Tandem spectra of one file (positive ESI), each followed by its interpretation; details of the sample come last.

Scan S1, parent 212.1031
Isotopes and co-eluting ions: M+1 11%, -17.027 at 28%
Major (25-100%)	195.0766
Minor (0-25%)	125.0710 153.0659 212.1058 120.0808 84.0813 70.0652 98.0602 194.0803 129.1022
C9H14N3O3+; most likely C9H13N3O3 as [M+H]+. No structure assigned. (p = 0.93). RT = 102 s Collision energy 30.
Peaks: m/z 195.0766 C9H11N2O3+ (NH3 lost); m/z 153.0659 C7H9N2O2+ (C2H5NO lost); m/z 125.0710 C6H9N2O+ (C3H5NO2 lost); m/z 120.0808 C8H10N+ (CH4N2O3 lost)
Ranked candidates for C9H13N3O3 [M+H]+: NC(=O)CC1NC(=O)C2CCCN2C1=O (in silico) 0.21; not listed 0.79

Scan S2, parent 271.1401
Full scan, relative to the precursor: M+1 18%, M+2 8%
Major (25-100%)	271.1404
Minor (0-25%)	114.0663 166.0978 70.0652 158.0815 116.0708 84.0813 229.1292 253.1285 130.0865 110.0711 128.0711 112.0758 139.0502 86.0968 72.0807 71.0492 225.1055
C11H19N4O4+; most likely C11H18N4O4 as [M+H]+. No structure assigned. (p = 0.92). RT = 102 s Collision energy 30.
Peaks: m/z 271.1404 precursor; m/z 229.1292 C9H17N4O3+ (C2H2O lost); m/z 166.0978 C8H12N3O+ (C3H7NO3 lost); m/z 158.0815 C7H12NO3+ (C4H7N3O lost); m/z 139.0502 C6H7N2O2+ (C5H12N2O2 lost); m/z 130.0865 C6H12NO2+ (C5H7N3O2 lost); m/z 128.0711 C6H10NO2+ (C5H9N3O2 lost); m/z 116.0708 C5H10NO2+ (C6H9N3O2 lost); m/z 114.0663 C4H8N3O+ (C7H11NO3 lost); m/z 112.0758 C6H10NO+ (C5H9N3O3 lost); m/z 110.0711 C5H8N3+ (C6H11NO4 lost); m/z 86.0968 C5H12N+ (C6H7N3O4 lost); m/z 84.0813 C5H10N+ (C6H9N3O4 lost); m/z 72.0807 C4H10N+ (C7H9N3O4 lost); m/z 71.0492 C4H7O+; m/z 70.0652 C4H8N+
Ranked candidates for C11H18N4O4 [M+H]+: CC(=O)NC(CCCN=C1NC(=O)C(C)N1)C(=O)O (in silico) 0.20; not listed 0.80

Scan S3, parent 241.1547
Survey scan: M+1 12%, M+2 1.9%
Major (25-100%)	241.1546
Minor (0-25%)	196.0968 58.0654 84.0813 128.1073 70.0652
The ion is C12H21N2O3+. Class: Carboxylic acids and derivatives. (p = 1.00). RT = 103 s Collision energy 30.
Peaks: m/z 241.1546 precursor; m/z 196.0968 C10H14NO3+ (C2H7N lost); m/z 128.1073 C7H14NO+ (C5H7NO2 lost); m/z 84.0813 C5H10N+ (C7H11NO3 lost); m/z 70.0652 C4H8N+ (C8H13NO3 lost); m/z 58.0654 C3H8N+ (C9H13NO3 lost)
Ranked candidates: N,N-dimethyl-prolyl-proline, C[N+]1(C)CCCC1C(=O)N1CCCC1C(=O)O as [M]+ 0.30; CN(C)CCC=CC(=O)N1CCCC1C(=O)O as [M+H]+ (in silico) 0.03; not listed 0.67

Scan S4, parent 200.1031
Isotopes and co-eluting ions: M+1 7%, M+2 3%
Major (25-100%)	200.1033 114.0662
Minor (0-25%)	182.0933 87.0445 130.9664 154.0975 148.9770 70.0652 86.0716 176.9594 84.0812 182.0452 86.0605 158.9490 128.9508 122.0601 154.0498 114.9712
C8H14N3O3+; most likely C8H13N3O3 as [M+H]+. No structure assigned. (p = 0.89). RT = 106 s Collision energy 30.
Peaks: m/z 200.1033 precursor; m/z 182.0933 C8H12N3O2+ (H2O lost); m/z 154.0975 C7H12N3O+ (CH2O2 lost); m/z 114.0662 C4H8N3O+ (C4H6O2 lost); m/z 87.0445 C4H7O2+ (C4H7N3O lost); m/z 86.0716 C3H8N3+ (C5H6O3 lost); m/z 84.0812 C5H10N+ (C3H4N2O3 lost); m/z 70.0652 C4H8N+ (C4H6N2O3 lost)
Ranked candidates for C8H13N3O3 [M+H]+: 4-(2-imino-3-methyl-5-oxoimidazolidin-1-yl)butanoic acid, CN1CC(=O)N(CCCC(=O)O)C1=N 0.41; CN1CC(=O)NC1=NCCCC(=O)O (in silico) 0.05; not listed 0.54

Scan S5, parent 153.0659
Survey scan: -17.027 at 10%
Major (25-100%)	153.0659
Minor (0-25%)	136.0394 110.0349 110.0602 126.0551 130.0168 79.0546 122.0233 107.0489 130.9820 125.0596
C7H8N2O2, seen as [M+H]+; assigned to N1-Methyl-2-pyridone-5-carboxamide, Cn1cc(C(N)=O)ccc1=O. (p = 0.97). RT = 104 s Collision energy 30.
Peaks: m/z 153.0659 precursor; m/z 136.0394 C7H6NO2+ (NH3 lost); m/z 126.0551 C6H8NO2+ (HCN lost); m/z 122.0233 C6H4NO2+ (CH5N lost); m/z 110.0602 C6H8NO+ (HNCO lost); m/z 79.0546 C6H7+ (CH2N2O2 lost)
Ranked candidates for C7H8N2O2 [M+H]+: N1-Methyl-2-pyridone-5-carboxamide, Cn1cc(C(N)=O)ccc1=O 0.97; not listed 0.03

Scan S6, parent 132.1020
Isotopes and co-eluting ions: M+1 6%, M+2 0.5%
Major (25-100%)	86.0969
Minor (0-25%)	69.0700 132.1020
The ion is C6H14NO2+. Possibly formed in the source. (p = 1.00). RT = 107 s Collision energy 30.
Peaks: m/z 132.1020 precursor; m/z 86.0969 C5H12N+ (CH2O2 lost); m/z 69.0700 C5H9+ (CH5NO2 lost)

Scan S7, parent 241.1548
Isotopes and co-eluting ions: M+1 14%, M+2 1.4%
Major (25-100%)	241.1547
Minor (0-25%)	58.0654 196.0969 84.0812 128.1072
The ion is C12H21N2O3+. Class: Carboxylic acids and derivatives. (p = 1.00). RT = 99 s Collision energy 30.
Peaks: m/z 241.1547 precursor; m/z 196.0969 C10H14NO3+ (C2H7N lost); m/z 128.1072 C7H14NO+ (C5H7NO2 lost); m/z 84.0812 C5H10N+ (C7H11NO3 lost); m/z 58.0654 C3H8N+ (C9H13NO3 lost)
Ranked candidates: N,N-dimethyl-prolyl-proline, C[N+]1(C)CCCC1C(=O)N1CCCC1C(=O)O as [M]+ 0.30; CN(C)CCC=CC(=O)N1CCCC1C(=O)O as [M+H]+ (in silico) 0.03; not listed 0.67

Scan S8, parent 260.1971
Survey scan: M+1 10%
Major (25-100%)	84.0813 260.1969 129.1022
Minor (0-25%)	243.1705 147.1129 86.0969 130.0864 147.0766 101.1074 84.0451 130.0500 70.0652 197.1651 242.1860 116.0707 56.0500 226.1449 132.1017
The ion is C12H26N3O3+. (p = 1.00). RT = 100 s Collision energy 30.
Peaks: m/z 260.1969 precursor; m/z 243.1705 C12H23N2O3+ (NH3 lost); m/z 147.1129 C6H15N2O2+ (C6H11NO lost); m/z 147.0766 C5H11N2O3+ (C7H15N lost); m/z 130.0864 C6H12NO2+ (C6H14N2O lost); m/z 129.1022 C6H13N2O+ (C6H13NO2 lost); m/z 101.1074 C5H13N2+ (C7H13NO3 lost); m/z 86.0969 C5H12N+ (C7H14N2O3 lost); m/z 84.0813 C5H10N+ (C7H16N2O3 lost)

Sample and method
Acquired on: Thermo Q Exactive Orbitrap
Run type: pooled QC
Run details: material: Feces; chromatography: Reversed phase; Thermo Hypersil GOLD aQ (100 x 2.1mm,1.9um)
Study: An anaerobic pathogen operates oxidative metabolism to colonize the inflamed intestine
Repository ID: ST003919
